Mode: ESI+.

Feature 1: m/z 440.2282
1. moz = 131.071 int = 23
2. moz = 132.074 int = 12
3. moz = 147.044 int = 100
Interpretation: Likely formula C22H30O8 ([M+NH4]+, ion C22H34NO8+). (p = 0.95). tR 376 s.
Assigned peaks: m/z 131.071 C6H11O3+; m/z 147.044 C9H7O2+

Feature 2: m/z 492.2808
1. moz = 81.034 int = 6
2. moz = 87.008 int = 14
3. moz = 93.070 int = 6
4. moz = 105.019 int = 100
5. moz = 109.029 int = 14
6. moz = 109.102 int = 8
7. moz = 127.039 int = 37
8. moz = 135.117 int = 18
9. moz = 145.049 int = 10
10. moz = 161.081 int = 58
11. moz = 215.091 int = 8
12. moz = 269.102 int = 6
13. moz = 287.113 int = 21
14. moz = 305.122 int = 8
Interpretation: Likely formula C23H38O10 ([M+NH4]+, ion C23H42NO10+). (p = 0.96). tR 379 s.
Assigned peaks: m/z 81.034 C5H5O+; m/z 87.008 C3H3O3+; m/z 93.070 C7H9+; m/z 105.019 C3H5O4+; m/z 109.029 C6H5O2+; m/z 109.102 C8H13+; m/z 127.039 C6H7O3+; m/z 135.117 C10H15+; m/z 145.049 C6H9O4+; m/z 161.081 C7H13O4+; m/z 215.091 C10H15O5+; m/z 269.102 C13H17O6+; m/z 287.113 C13H19O7+

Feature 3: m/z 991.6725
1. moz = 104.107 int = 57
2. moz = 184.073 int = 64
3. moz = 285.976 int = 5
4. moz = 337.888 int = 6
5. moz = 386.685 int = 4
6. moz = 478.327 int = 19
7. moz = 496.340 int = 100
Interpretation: Composition C48H101N2O14P2+; not identified further. Class: Glycerophospholipids. (p = 0.99). tR 389 s.
Assigned peaks: m/z 104.107 C5H14NO+; m/z 184.073 C5H15NO4P+; m/z 496.340 C24H51NO7P+

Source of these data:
Organism or sample type: Loropetalum chinense
Mass spectrometer: Orbitrap Fusion
Study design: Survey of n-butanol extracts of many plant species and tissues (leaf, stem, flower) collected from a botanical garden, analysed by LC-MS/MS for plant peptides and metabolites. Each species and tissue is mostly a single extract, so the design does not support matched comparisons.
Setting: botanical garden, adult live plants
Material: leaf
Data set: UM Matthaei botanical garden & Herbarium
Keywords: Plant peptides
